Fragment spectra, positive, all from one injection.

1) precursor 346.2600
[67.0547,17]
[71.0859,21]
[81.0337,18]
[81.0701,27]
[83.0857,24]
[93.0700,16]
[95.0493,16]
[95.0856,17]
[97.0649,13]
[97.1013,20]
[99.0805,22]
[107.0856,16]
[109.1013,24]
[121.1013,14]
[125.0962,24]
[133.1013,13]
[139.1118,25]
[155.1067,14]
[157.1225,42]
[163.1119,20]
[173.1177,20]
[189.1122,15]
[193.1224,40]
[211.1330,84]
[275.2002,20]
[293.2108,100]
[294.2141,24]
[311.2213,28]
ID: C18H36NO5+; most likely C18H32O5 as [M+NH4]+. No structure assigned. Confidence 0.99. Eluted at 3.1 min.

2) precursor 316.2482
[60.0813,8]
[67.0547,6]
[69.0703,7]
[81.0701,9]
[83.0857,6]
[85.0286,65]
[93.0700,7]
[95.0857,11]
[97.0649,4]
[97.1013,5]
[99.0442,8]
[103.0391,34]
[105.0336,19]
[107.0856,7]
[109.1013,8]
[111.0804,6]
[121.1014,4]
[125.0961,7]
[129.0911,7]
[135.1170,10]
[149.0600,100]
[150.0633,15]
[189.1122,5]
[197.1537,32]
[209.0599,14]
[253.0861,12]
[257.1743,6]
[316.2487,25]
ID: [M+H]+ of CAR 10:0, C17H33NO4 (rule-based lipid annotation). The spectrum gives chain length, not branching or attachment site. Eluted at 3.1 min.

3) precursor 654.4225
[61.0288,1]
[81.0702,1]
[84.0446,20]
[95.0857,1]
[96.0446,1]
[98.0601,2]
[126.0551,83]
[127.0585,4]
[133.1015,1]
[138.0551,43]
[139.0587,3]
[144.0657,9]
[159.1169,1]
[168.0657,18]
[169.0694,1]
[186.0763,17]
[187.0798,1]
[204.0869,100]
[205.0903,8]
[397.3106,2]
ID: Ion formula C35H60NO10+; adduct and structure open. Confidence 0.94. Eluted at 3.1 min.

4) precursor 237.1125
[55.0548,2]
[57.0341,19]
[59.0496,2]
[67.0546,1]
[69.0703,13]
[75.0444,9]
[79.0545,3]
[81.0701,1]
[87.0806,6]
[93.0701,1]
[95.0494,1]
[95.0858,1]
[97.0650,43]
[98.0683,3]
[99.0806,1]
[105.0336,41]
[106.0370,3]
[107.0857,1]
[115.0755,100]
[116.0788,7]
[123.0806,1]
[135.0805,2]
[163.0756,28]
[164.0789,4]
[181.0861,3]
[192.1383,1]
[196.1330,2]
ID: C13H17O4+; most likely C13H16O4 as [M+H]+. No structure assigned. Class: Benzene and substituted derivatives. Confidence 0.93. Eluted at 3.1 min.

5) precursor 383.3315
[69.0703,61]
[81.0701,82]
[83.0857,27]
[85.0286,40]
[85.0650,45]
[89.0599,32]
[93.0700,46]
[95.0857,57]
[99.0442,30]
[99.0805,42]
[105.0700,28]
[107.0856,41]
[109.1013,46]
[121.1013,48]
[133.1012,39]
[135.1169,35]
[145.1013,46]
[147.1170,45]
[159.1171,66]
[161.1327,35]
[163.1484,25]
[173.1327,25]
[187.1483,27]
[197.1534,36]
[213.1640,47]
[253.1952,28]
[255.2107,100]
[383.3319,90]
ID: Ion formula C27H43O+; adduct and structure open. Class: Steroids and steroid derivatives. Confidence 1.00. Eluted at 3.2 min.

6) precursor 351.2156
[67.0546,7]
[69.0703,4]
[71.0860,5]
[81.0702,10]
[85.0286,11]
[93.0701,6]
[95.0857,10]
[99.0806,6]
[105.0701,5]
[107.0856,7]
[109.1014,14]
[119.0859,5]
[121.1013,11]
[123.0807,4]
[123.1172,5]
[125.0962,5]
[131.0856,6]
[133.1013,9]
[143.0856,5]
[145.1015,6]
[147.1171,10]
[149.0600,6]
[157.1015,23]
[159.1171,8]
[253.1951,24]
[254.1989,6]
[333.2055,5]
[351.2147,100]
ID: Unassigned. Eluted at 3.2 min.

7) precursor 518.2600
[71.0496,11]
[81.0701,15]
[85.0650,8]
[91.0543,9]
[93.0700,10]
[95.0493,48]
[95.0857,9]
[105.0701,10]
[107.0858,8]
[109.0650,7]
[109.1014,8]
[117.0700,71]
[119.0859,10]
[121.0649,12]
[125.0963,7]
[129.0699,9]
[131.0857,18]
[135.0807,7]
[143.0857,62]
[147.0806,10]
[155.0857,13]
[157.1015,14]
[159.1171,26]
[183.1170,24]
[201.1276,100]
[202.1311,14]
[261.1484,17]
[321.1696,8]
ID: C24H40NO11+; most likely C24H36O11 as [M+NH4]+. No structure assigned. Confidence 0.96. Eluted at 3.2 min.

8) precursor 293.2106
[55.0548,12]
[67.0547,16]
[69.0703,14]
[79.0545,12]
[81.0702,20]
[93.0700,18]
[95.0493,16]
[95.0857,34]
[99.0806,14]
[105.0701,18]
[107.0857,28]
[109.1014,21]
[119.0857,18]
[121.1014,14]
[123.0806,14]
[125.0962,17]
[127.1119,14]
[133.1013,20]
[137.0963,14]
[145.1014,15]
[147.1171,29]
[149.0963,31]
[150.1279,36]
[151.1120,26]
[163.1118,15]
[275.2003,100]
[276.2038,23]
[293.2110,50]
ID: Ion formula C18H29O3+; adduct and structure open. Class: Fatty Acyls. Confidence 1.00. Eluted at 3.2 min.

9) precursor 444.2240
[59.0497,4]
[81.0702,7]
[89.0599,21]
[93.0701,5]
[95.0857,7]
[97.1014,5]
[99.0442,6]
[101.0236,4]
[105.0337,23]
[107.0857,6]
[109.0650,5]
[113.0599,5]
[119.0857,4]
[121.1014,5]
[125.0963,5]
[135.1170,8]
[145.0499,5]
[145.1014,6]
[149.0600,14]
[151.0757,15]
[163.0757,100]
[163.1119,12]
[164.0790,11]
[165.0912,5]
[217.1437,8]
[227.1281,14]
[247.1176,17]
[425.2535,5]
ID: C21H34NO9+; most likely C21H30O9 as [M+NH4]+. No structure assigned. Class: Benzene and substituted derivatives. Confidence 0.97. Eluted at 3.3 min.

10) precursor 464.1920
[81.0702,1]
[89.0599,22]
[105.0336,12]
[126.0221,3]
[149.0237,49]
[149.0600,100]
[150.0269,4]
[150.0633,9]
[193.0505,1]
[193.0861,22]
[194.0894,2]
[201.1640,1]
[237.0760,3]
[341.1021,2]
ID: C23H30NO9+; most likely C23H26O9 as [M+NH4]+. No structure assigned. Class: Benzene and substituted derivatives. Confidence 0.99. Eluted at 3.3 min.
Ranked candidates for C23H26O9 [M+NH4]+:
- 0.23 O=C(OCCOCCOC(=O)c1ccccc1C(=O)OCCOCCO)c1ccccc1 (in silico)
- 0.77 something else

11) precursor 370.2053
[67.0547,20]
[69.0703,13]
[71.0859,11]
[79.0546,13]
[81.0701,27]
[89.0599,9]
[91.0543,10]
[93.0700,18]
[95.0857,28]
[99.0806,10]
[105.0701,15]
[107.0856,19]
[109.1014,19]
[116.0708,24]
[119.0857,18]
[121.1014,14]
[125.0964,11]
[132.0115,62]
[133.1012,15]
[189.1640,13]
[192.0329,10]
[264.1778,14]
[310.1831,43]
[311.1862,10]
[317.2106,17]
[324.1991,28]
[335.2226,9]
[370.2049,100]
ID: C19H32NO4S+; most likely C19H31NO4S as [M+H]+. No structure assigned. Class: Carboxylic acids and derivatives. Confidence 0.85. Eluted at 3.3 min.

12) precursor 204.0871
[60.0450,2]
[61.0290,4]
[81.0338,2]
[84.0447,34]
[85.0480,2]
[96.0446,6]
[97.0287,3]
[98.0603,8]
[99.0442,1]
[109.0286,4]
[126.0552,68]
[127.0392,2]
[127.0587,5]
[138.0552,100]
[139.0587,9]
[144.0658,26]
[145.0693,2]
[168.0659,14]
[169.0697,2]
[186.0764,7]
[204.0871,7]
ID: Ion formula C8H14NO5+; adduct and structure open. Class: Organooxygen compounds. Confidence 1.00. Eluted at 3.3 min.

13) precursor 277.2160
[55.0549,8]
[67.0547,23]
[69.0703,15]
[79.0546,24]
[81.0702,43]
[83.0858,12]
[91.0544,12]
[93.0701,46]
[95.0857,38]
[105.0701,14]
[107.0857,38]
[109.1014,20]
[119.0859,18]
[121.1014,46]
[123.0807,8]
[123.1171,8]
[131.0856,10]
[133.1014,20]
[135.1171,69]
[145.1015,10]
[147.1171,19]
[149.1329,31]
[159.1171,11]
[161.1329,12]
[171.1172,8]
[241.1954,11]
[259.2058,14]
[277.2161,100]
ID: Ion formula C18H29O2+; adduct and structure open. Class: Fatty Acyls. Confidence 1.00. Eluted at 3.3 min.

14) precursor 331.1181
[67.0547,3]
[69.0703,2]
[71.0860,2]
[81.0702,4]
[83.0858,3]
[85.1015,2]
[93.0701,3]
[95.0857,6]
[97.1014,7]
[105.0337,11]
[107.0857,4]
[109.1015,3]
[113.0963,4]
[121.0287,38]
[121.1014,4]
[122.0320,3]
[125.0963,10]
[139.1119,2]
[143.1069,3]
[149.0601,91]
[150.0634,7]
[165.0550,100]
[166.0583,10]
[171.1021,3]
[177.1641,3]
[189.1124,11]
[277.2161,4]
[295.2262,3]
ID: C18H19O6+; most likely C18H18O6 as [M+H]+. No structure assigned. Class: Benzene and substituted derivatives. Confidence 0.98. Eluted at 3.3 min.
Ranked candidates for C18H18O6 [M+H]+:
- 0.15 O=C(OCCOCCOC(=O)c1ccc(O)cc1)c1ccccc1 (in silico)
- 0.03 O=C(OCCOCCOC(=O)c1ccccc1O)c1ccccc1 (in silico)
- 0.82 something else

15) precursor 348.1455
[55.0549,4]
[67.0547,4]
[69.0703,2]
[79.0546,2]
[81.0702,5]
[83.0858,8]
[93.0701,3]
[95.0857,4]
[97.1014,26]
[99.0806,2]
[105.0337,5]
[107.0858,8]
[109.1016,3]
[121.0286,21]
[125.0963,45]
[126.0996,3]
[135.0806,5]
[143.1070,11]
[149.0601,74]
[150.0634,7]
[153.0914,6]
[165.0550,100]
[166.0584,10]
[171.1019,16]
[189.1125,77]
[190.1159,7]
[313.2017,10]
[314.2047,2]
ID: C18H22NO6+; most likely C18H18O6 as [M+NH4]+. No structure assigned. Class: Benzene and substituted derivatives. Confidence 0.98. Eluted at 3.3 min.
Ranked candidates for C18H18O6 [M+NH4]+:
- 0.06 O=C(OCCOCCOC(=O)c1ccc(O)cc1)c1ccccc1 (in silico)
- 0.04 O=C(OCCOCCOC(=O)c1ccccc1O)c1ccccc1 (in silico)
- 0.90 something else

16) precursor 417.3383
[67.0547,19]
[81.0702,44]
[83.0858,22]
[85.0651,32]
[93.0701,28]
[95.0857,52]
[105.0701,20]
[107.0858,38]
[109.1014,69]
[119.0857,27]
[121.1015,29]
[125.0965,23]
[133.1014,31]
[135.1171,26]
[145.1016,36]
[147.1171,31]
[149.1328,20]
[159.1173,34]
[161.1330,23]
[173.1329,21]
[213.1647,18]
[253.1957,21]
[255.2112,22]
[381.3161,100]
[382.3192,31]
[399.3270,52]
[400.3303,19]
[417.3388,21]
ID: Ion formula C27H45O3+; adduct and structure open. Class: Steroids and steroid derivatives. Confidence 1.00. Eluted at 3.4 min.

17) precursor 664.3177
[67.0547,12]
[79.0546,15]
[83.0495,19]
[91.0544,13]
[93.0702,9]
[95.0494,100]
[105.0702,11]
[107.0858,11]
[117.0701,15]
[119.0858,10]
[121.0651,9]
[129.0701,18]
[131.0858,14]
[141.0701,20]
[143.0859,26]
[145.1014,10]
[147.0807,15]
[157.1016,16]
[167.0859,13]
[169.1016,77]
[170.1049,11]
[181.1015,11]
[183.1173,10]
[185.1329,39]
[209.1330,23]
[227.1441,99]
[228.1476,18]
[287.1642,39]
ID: C30H50NO15+; most likely C30H46O15 as [M+NH4]+. No structure assigned. Confidence 0.92. Eluted at 3.4 min.

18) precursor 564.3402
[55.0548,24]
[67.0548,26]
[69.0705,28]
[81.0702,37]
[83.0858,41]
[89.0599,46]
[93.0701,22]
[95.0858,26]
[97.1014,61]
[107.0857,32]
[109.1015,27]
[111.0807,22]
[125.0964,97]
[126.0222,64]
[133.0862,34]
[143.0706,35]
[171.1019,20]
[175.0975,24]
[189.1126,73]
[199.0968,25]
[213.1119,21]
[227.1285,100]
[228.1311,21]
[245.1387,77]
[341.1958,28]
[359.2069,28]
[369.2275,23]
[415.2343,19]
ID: C27H50NO11+; most likely C27H46O11 as [M+NH4]+. No structure assigned. Confidence 0.96. Eluted at 3.4 min.

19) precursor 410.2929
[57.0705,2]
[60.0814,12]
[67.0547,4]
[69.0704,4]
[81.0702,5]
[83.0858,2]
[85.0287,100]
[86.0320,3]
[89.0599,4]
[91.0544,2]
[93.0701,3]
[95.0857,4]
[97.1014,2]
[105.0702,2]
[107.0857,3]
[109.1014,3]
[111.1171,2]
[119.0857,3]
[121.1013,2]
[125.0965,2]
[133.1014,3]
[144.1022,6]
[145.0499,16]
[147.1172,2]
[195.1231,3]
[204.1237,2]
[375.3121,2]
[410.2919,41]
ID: [M+H]+ of CAR 16:3;O, C23H39NO5 (rule-based lipid annotation). Eluted at 3.4 min.

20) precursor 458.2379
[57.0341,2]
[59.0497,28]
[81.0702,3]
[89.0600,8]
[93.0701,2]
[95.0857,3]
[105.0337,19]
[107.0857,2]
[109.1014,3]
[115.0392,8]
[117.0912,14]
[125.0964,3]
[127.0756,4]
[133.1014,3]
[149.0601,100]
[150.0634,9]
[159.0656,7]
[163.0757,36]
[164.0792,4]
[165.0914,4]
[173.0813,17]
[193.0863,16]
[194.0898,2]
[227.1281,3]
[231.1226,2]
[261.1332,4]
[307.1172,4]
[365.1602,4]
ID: C22H36NO9+; most likely C22H32O9 as [M+NH4]+. No structure assigned. Class: Benzene and substituted derivatives. Confidence 0.96. Eluted at 3.4 min.

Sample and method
Source: Homo sapiens
Mass spectrometer: Q Exactive
This injection: material: feces; method: C18 reverse phase, positive ESI, Q Exactive; extract: ethanol-water (9:1); time: day 4
